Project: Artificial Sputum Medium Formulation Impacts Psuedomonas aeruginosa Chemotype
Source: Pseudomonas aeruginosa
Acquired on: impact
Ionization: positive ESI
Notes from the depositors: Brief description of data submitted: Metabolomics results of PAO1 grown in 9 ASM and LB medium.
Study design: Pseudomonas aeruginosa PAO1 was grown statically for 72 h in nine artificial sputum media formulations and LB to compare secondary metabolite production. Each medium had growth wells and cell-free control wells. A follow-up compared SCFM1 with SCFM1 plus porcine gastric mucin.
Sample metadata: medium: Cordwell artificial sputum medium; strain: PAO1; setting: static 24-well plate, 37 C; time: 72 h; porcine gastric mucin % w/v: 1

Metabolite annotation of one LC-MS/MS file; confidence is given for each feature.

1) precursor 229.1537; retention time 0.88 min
229.152 (7) (precursor); 211.145 (6) (C11H19N2O2+ (loss of H2O)); 183.111 (9); 175.998 (6); 159.081 (7); 158.096 (11) (C11H12N+ (loss of H9NO3)); 157.087 (9); 144.022 (5); 143.072 (15); 141.104 (9); 138.094 (8); 125.071 (26) (C6H9N2O+); 118.068 (13); 116.071 (100) (C5H10NO2+); 86.096 (13) (C5H12N+); 84.081 (5) (C5H10N+); 72.080 (11) (C4H10N+); 70.065 (38) (C4H8N+).
-> Likely formula C11H20N2O3 ([M+H]+, ion C11H21N2O3+). Likely class: Carboxylic acids and derivatives.
Candidates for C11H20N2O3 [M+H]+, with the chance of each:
- H-Ile-Pro-OH, CCC(C)C(N)C(=O)N1CCCC1C(=O)O: 7%
- Leucylproline, CC(C)CC(N)C(=O)N1CCCC1C(=O)O: 6%
- other: 87%

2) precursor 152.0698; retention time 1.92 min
135.030 (5); 112.953 (5); 111.065 (13); 110.061 (100) (C6H8NO+ (loss of C2H2O)); 93.036 (20); 92.049 (41) (C6H6N+ (loss of C2H4O2)); 91.057 (5); 65.038 (7) (C5H5+ (loss of C3H5NO2)).
-> Likely formula C8H9NO2 ([M+H]+, ion C8H10NO2+).
Candidates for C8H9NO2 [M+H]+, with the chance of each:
- Acetaminophen, CC(=O)Nc1ccc(O)cc1: 43%
- 2-Acetamidophenol, CC(=O)Nc1ccccc1O: 18%
- other: 39%

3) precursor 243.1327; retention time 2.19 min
223.089 (10); 197.129 (20) (C10H17N2O2+ (loss of CH2O2)); 152.104 (9); 143.017 (14); 142.086 (10) (C7H12NO2+); 141.066 (12) (C6H9N2O2+); 129.102 (9) (C6H13N2O+); 129.066 (24) (C5H9N2O2+); 127.084 (8); 120.079 (9); 113.108 (10) (C6H13N2+); 101.008 (18); 98.977 (18); 98.060 (9) (C5H8NO+); 86.097 (70) (C5H12N+); 85.047 (14); 84.045 (100) (C4H6NO+); 56.979 (8).
-> Ion formula C11H19N2O4+; adduct and structure open. Likely class: Carboxylic acids and derivatives.
Candidates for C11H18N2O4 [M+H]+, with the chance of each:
- Pyroglutamylleucine, CC(C)CC(NC(=O)C1CCC(=O)N1)C(=O)O: 14%
- PyroglutamylIsoleucine, CCC(C)C(NC(=O)C1CCC(=O)N1)C(=O)O: 4%
- other: 82%

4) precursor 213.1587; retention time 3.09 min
213.156 (10); 197.069 (12); 185.166 (9); 168.137 (15) (C10H18NO+ (loss of CH3NO)); 142.956 (15); 141.148 (8); 140.142 (100) (C9H18N+ (loss of C2H3NO2)); 132.958 (38); 131.950 (19); 114.945 (22); 114.092 (19) (C6H12NO+ (loss of C5H9NO)); 110.096 (8) (C7H12N+); 100.076 (9) (C5H10NO+); 98.098 (10); 86.097 (12) (C5H12N+); 84.083 (12); 72.081 (33) (C4H10N+); 72.045 (17) (C3H6NO+).
-> Ion formula C11H21N2O2+; adduct and structure open.

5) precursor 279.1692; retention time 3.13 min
265.083 (3); 231.112 (7) (C13H15N2O2+ (loss of C2H8O)); 179.017 (3); 177.009 (4); 175.086 (4); 166.085 (10) (C9H12NO2+); 160.989 (7); 158.995 (7); 149.023 (4); 134.060 (5) (C8H8NO+); 124.090 (4); 121.086 (6); 120.080 (100) (C8H10N+); 116.991 (4); 103.054 (13) (C8H7+); 98.976 (26); 86.096 (19) (C5H12N+); 71.070 (3).
-> Likely formula C15H22N2O3 ([M+H]+, ion C15H23N2O3+).

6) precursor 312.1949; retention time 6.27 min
312.194 (51) (precursor); 224.105 (5) (C15H14NO+ (loss of C5H12O)); 201.077 (10); 200.105 (4); 200.071 (5) (C12H10NO2+); 198.092 (6) (C13H12NO+); 187.056 (9); 186.054 (100) (C11H8NO2+); 185.081 (11); 184.075 (56) (C12H10NO+); 183.064 (4); 176.070 (4); 175.061 (6); 172.075 (5) (C11H10NO+); 160.077 (5); 159.065 (17); 158.059 (52) (C10H8NO+); 156.078 (3).
-> Level 4: C20H25NO2 | [M+H]+.

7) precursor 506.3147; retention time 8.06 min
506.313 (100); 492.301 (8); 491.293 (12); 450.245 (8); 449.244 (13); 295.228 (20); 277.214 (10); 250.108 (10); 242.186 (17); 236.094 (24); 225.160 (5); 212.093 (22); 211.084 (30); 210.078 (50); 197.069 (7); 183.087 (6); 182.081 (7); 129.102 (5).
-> No confident match or formula.

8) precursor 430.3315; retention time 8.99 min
279.116 (2); 251.118 (4); 236.097 (5); 223.086 (4); 168.094 (2); 167.087 (8); 166.086 (73) (C9H12NO2+); 149.060 (8) (C9H9O2+); 131.050 (3); 124.048 (2); 123.120 (2); 123.041 (2); 121.100 (3); 121.083 (12); 120.080 (100) (C8H10N+); 103.056 (2); 95.085 (8) (C7H11+); 93.071 (2).
-> Likely formula C27H43NO3 ([M+H]+, ion C27H44NO3+). Likely class: Carboxylic acids and derivatives.

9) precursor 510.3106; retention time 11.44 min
510.313 (100) (precursor); 508.445 (6); 311.180 (5) (C24H23+); 307.149 (5) (C24H19+); 281.293 (6); 281.103 (5); 275.180 (5) (C21H23+); 259.087 (6) (C17H11N2O+); 249.168 (12); 248.164 (36) (C15H22NO2+); 193.082 (9); 185.084 (5); 163.084 (5); 137.060 (6) (C8H9O2+); 136.039 (27) (C7H6NO2+); 133.080 (8); 132.081 (36) (C9H10N+); 97.103 (6).
-> Likely formula C33H39N3O2 ([M+H]+, ion C33H40N3O2+).
Candidates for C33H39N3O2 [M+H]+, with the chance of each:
- Cyasorb, CCCCCCCCOc1ccc(-c2nc(-c3ccc(C)cc3C)nc(-c3ccc(C)cc3C)n2)c(O)c1: 44%
- Cc1ccc(-c2nc(-c3ccc(C)cc3C)nc(-c3ccc(OCCCCCC(C)C)cc3O)n2)c(C)c1: 6%
- CCCCCCCCOc1ccc(-c2nc(-c3cc(C)cc(C)c3)nc(-c3cc(C)cc(C)c3)n2)c(O)c1: 6%
- CCCCCCCCOc1ccc(-c2nc(-c3ccc(C)c(C)c3)nc(-c3ccc(C)c(C)c3)n2)c(O)c1: 5%
- other: 39%

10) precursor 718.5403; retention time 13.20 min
580.522 (3); 579.526 (16); 578.522 (37); 577.520 (100) (C37H69O4+); 575.500 (4); 339.294 (2); 313.270 (7); 308.301 (4); 282.279 (4); 265.252 (11) (C18H33O+); 239.238 (6) (C16H31O+); 184.074 (3); 165.163 (2); 155.010 (3); 123.116 (4) (C9H15+); 95.087 (3); 85.102 (2); 71.085 (3).
-> Likely formula C39H76NO8P ([M+H]+, ion C39H77NO8P+).
